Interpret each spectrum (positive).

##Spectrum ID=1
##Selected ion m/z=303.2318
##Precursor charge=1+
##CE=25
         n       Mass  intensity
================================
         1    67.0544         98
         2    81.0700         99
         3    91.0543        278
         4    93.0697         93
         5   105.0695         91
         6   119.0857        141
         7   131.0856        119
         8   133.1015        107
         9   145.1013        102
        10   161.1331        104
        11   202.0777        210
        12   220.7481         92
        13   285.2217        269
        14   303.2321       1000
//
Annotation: The ion is C20H31O2+. (p = 1.00). Observed at 1368 s.

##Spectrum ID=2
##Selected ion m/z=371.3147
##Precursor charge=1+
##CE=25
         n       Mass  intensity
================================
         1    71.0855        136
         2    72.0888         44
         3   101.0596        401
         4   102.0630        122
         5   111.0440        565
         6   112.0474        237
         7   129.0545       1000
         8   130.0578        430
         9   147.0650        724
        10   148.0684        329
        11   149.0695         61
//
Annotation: Tentative: Di(2-ethylhexyl) adipate (C22H42O4, [M+H]+), CCCCC(CC)COC(=O)CCCCC(=O)OCC(CC)CCCC, or a close isomer. Belongs to Fatty Acyls. Observed at 1401 s.

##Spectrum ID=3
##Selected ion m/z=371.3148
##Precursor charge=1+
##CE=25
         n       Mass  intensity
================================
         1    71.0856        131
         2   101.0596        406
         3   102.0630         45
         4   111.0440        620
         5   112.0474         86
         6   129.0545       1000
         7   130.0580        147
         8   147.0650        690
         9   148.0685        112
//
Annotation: C22H42O4, seen as [M+H]+. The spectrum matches Di(2-ethylhexyl) adipate, C(CCC(=O)OCC(CC)CCCC)CC(=O)OCC(CC)CCCC (MSI level 2). Observed at 1365 s.

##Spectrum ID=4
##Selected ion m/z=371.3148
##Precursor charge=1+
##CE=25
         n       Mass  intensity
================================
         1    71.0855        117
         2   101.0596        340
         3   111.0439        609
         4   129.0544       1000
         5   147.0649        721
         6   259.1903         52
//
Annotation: Level 2: Di(2-ethylhexyl) adipate | C22H42O4 | [M+H]+ | CCCCC(CC)COC(=O)CCCCC(=O)OCC(CC)CCCC. Compound class: Lipids and lipid-like molecules > Fatty Acyls. Observed at 1429 s.

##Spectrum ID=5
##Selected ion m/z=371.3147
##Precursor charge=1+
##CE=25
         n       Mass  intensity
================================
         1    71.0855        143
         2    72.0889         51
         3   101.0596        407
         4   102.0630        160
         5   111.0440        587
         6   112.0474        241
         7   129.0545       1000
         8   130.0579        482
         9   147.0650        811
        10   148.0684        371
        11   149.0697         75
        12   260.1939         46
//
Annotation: Tentative: Di(2-ethylhexyl) adipate (C22H42O4, [M+H]+), CCCCC(CC)COC(=O)CCCCC(=O)OCC(CC)CCCC, or a close isomer. (Fatty Acyls). Observed at 1382 s.

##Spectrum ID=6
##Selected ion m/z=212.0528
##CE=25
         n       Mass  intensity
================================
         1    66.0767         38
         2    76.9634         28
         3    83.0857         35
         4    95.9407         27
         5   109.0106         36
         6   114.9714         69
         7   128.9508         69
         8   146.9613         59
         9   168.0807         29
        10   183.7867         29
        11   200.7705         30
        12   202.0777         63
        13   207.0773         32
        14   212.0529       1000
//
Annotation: Unassigned. Observed at 1340 s.

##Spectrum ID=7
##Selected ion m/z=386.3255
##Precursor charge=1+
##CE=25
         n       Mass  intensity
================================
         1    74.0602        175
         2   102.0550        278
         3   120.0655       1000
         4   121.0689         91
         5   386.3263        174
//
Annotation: The ion is C22H44NO4+. Class: Carboxylic acids and derivatives. (p = 1.00). Observed at 1404 s.

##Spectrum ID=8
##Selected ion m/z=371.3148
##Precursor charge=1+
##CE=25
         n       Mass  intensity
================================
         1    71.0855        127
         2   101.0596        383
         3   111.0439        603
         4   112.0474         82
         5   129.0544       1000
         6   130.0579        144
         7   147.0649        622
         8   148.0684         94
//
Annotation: Putatively Di(2-ethylhexyl) adipate (C22H42O4, [M+H]+): CCCCC(CC)COC(=O)CCCCC(=O)OCC(CC)CCCC. Compound class: Lipids and lipid-like molecules / Fatty Acyls. Observed at 1420 s.

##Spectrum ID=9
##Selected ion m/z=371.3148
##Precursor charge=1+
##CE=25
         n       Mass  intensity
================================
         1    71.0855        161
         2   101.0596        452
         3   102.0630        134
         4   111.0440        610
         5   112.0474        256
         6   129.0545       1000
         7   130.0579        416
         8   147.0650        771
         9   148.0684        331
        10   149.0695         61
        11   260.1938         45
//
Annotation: Tentative: Di(2-ethylhexyl) adipate (C22H42O4, [M+H]+), C(CCCC(=O)OCC(CC)CCCC)C(=O)OCC(CC)CCCC, or a close isomer. Belongs to Lipids and lipid-like molecules / Fatty Acyls. Observed at 1420 s.

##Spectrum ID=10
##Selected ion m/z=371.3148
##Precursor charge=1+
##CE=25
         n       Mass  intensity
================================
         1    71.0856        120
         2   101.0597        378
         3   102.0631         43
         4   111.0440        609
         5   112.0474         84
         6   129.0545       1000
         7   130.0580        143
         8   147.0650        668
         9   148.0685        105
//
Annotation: [M+H]+ of Di(2-ethylhexyl) adipate (C22H42O4); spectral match. C(CCCC(=O)OCC(CC)CCCC)C(=O)OCC(CC)CCCC Stereochemistry is not determined. (Lipids and lipid-like molecules / Fatty Acyls). Observed at 1339 s.

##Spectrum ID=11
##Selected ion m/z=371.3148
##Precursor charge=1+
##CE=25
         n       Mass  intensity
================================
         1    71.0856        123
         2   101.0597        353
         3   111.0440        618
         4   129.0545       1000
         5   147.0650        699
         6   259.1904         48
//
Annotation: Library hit: Di(2-ethylhexyl) adipate; C22H42O4; [M+H]+; CCCCC(CC)COC(=O)CCCCC(=O)OCC(CC)CCCC. Observed at 1381 s.

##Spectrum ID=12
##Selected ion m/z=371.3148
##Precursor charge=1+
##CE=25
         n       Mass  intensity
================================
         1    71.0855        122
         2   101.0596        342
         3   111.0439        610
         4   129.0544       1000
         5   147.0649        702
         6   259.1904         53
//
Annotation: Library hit: Di(2-ethylhexyl) adipate; C22H42O4; [M+H]+; CCCCC(CC)COC(=O)CCCCC(=O)OCC(CC)CCCC. Compound class: Lipids and lipid-like molecules > Fatty Acyls. Observed at 1410 s.

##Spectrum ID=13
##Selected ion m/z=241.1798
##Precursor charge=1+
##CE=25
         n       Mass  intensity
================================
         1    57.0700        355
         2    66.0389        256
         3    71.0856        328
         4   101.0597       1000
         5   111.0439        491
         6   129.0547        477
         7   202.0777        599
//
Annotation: The ion is C14H25O3+. (p = 0.99). Observed at 1356 s.

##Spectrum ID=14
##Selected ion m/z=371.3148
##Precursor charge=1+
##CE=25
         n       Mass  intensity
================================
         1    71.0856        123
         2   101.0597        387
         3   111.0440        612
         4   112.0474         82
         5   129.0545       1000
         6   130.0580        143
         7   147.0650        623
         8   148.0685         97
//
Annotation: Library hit: Di(2-ethylhexyl) adipate; C22H42O4; [M+H]+; CCCCC(CC)COC(=O)CCCCC(=O)OCC(CC)CCCC. Compound class: Lipids and lipid-like molecules > Fatty Acyls. Observed at 1410 s.

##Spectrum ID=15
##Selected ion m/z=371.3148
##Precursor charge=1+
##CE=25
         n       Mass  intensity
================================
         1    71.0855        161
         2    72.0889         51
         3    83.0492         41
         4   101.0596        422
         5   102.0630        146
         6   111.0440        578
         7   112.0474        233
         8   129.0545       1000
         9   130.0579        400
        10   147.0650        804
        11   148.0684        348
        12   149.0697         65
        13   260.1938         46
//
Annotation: Level 3: C22H42O4 | [M+H]+ | Di(2-ethylhexyl) adipate or isomer | C(C)CCC(CC)COC(=O)CCCCC(=O)OCC(CC)CCCC. Class: Lipids and lipid-like molecules / Fatty Acyls. Observed at 1411 s.

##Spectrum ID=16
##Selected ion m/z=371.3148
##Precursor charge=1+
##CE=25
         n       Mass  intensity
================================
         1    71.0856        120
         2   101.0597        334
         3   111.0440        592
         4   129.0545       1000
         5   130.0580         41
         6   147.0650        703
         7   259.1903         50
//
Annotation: Putatively Di(2-ethylhexyl) adipate (C22H42O4, [M+H]+): CCCCC(CC)COC(=O)CCCCC(=O)OCC(CC)CCCC. Observed at 1438 s.

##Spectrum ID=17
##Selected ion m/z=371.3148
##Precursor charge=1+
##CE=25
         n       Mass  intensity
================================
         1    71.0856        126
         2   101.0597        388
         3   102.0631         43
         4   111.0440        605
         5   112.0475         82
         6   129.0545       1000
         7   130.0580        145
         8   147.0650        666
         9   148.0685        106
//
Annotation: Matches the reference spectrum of Di(2-ethylhexyl) adipate. Formula C22H42O4, ion [M+H]+, structure C(C)C(CCCC)COC(=O)CCCCC(=O)OCC(CC)CCCC. (Lipids and lipid-like molecules / Fatty Acyls). Observed at 1381 s.

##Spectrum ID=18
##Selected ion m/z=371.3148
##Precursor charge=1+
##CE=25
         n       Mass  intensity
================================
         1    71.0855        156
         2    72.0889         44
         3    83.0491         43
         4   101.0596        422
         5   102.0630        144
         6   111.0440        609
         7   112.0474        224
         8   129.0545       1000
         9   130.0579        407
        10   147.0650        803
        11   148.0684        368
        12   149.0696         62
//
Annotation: Level 3: C22H42O4 | [M+H]+ | Di(2-ethylhexyl) adipate or isomer | CCCCC(CC)COC(=O)CCCCC(=O)OCC(CC)CCCC. Observed at 1391 s.

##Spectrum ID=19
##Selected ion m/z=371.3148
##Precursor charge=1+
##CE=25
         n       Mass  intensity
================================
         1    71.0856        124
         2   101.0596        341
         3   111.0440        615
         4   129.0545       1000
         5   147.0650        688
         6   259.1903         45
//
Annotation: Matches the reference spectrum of Di(2-ethylhexyl) adipate. Formula C22H42O4, ion [M+H]+, structure CCCCC(CC)COC(=O)CCCCC(=O)OCC(CC)CCCC. Observed at 1420 s.

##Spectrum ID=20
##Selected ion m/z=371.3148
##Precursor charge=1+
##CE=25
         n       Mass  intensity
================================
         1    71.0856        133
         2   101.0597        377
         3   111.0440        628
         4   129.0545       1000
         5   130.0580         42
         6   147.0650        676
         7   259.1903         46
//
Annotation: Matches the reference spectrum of Di(2-ethylhexyl) adipate. Formula C22H42O4, ion [M+H]+, structure O=C(CCCCC(=O)OCC(CC)CCCC)OCC(CC)CCCC. Observed at 1400 s.

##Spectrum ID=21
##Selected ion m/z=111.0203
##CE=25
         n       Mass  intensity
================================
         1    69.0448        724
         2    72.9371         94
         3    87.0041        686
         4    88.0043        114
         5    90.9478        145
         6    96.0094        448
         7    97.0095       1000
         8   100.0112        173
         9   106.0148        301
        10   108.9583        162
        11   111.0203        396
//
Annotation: No annotation. Observed at 1381 s.

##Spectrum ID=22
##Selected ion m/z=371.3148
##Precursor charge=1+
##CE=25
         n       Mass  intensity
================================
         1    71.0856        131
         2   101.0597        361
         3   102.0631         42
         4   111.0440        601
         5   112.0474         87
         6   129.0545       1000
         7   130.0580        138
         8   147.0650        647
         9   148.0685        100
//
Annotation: Di(2-ethylhexyl) adipate, C22H42O4, [M+H]+, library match (level 2). SMILES CCCCC(CC)COC(=O)CCCCC(=O)OCC(CC)CCCC. Belongs to Lipids and lipid-like molecules / Fatty Acyls. Observed at 1439 s.

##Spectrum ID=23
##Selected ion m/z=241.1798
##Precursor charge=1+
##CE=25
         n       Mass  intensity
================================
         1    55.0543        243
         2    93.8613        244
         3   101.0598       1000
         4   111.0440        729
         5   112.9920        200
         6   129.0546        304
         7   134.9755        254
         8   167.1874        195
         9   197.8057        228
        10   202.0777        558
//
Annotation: The ion is C14H25O3+. Another ion of the same compound would help confirm this. (p = 0.98). Observed at 1390 s.

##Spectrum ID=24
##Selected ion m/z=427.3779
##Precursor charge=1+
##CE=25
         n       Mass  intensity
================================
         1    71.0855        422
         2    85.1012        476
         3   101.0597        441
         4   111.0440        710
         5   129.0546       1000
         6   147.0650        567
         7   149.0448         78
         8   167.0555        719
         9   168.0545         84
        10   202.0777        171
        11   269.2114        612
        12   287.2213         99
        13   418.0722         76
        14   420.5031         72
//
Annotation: Likely formula C26H50O4 ([M+H]+, ion C26H51O4+). Class: Fatty Acyls. (p = 0.99). Observed at 1366 s.
Ranked candidates for C26H50O4 [M+H]+: bis(8-methylnonyl) hexanedioate, CC(C)CCCCCCCOC(=O)CCCCC(=O)OCCCCCCCC(C)C, p=21%; didecyl hexanedioate, CCCCCCCCCCOC(=O)CCCCC(=O)OCCCCCCCCCC, p=5%; CC(C)CCCC(C)CCOC(=O)CCCCC(=O)OCCC(C)CCCC(C)C (in silico), p=4%; bis(5-methyl-2-propan-2-ylhexyl) hexanedioate, CC(C)CCC(COC(=O)CCCCC(=O)OCC(CCC(C)C)C(C)C)C(C)C, p=4%; bis(2-ethyloctyl) hexanedioate, CCCCCCC(CC)COC(=O)CCCCC(=O)OCC(CC)CCCCCC, p=4%; other, p=62%

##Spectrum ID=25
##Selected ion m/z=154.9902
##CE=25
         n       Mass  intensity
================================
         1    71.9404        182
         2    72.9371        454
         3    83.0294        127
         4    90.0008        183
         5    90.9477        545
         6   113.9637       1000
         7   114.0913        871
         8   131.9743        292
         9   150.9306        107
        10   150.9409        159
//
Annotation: Not annotated. Observed at 1431 s.

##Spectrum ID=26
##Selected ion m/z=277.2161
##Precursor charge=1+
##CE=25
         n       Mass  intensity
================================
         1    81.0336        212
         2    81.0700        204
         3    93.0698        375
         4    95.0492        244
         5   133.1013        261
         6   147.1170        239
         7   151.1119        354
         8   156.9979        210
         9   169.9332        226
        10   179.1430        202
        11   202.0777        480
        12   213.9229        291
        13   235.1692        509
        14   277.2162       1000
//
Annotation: The ion is C18H29O2+. (p = 0.92). Observed at 1403 s.
Ranked candidates for C18H28O2 [M+H]+: Bolandiol, CC12CCC3C4CCC(O)C=C4CCC3C1CCC2O, p=30%; 19-Nor-5-androstenediol, CC12CCC3C4CCC(O)CC4=CCC3C1CCC2O, p=17%; other, p=53%

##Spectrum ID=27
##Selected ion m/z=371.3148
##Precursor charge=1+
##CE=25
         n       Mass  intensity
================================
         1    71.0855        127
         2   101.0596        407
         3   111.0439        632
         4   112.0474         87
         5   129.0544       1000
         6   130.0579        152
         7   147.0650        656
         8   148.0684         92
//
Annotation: Di(2-ethylhexyl) adipate, C22H42O4, [M+H]+, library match (level 2). SMILES CCCCC(CC)COC(=O)CCCCC(=O)OCC(CC)CCCC. Observed at 1400 s.

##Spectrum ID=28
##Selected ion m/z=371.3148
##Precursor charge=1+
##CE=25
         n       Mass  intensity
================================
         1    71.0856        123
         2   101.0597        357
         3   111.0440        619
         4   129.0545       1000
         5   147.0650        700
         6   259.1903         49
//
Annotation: Neutral formula C22H42O4 ([M+H]+); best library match Di(2-ethylhexyl) adipate, SMILES CCCCC(CC)COC(=O)CCCCC(=O)OCC(CC)CCCC. Class: Lipids and lipid-like molecules > Fatty Acyls. Observed at 1364 s.

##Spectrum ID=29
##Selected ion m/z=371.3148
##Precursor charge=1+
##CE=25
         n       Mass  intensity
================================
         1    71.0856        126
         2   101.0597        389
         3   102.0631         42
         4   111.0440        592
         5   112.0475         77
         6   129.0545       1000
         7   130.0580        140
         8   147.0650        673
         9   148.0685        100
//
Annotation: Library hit: Di(2-ethylhexyl) adipate; C22H42O4; [M+H]+; CCCCC(CC)COC(=O)CCCCC(=O)OCC(CC)CCCC. Observed at 1429 s.

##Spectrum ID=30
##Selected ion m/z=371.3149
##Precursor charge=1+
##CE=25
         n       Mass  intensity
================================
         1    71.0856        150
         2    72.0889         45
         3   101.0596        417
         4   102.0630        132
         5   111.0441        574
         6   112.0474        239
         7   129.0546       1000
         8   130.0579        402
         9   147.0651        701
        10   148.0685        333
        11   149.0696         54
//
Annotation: Formula C22H42O4, ion [M+H]+. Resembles Di(2-ethylhexyl) adipate (O(CC(CC)CCCC)C(=O)CCCCC(=O)OCC(CC)CCCC) but not peak for peak; possibly an isomer. Class: Fatty Acyls. Observed at 1372 s.

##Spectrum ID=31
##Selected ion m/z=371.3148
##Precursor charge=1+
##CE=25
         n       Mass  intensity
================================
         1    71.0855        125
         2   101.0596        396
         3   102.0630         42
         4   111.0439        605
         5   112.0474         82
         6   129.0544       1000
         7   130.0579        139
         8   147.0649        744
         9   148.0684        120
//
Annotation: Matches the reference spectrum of Di(2-ethylhexyl) adipate. Formula C22H42O4, ion [M+H]+, structure CCCCC(CC)COC(=O)CCCCC(=O)OCC(CC)CCCC. Observed at 1355 s.

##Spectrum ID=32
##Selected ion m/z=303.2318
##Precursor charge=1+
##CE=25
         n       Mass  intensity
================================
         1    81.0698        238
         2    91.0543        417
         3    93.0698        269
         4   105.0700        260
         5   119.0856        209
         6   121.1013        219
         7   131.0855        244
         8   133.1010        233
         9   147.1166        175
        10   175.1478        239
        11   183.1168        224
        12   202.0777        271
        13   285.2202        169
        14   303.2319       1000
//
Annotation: The ion is C20H31O2+. (p = 1.00). Observed at 1414 s.

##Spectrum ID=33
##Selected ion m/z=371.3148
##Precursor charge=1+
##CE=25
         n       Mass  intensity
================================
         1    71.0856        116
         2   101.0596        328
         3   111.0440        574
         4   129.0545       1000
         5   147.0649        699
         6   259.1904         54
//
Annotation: [M+H]+ of Di(2-ethylhexyl) adipate (C22H42O4); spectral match. CCCCC(CC)COC(=O)CCCCC(=O)OCC(CC)CCCC. Observed at 1339 s.

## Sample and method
Organism or sample type: Homo sapiens
MS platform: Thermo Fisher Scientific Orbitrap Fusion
Study design: The study asks whether maternal vitamin D status relates to neuroactive metabolites in breast milk and in the stool of breastfed infants. Three mother-infant dyads with sufficient and three with deficient maternal serum vitamin D were compared by untargeted LC-MS/MS of milk and stool.
Material: infant stool
Extract: methanol
Clinical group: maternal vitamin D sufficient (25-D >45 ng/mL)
This injection: vitamin d status: High; chromatography: Reversed phase; Phenomenex Luna C18 (100 mm x 1 mm, 3-micron, 100 angstrom Pore)
Title: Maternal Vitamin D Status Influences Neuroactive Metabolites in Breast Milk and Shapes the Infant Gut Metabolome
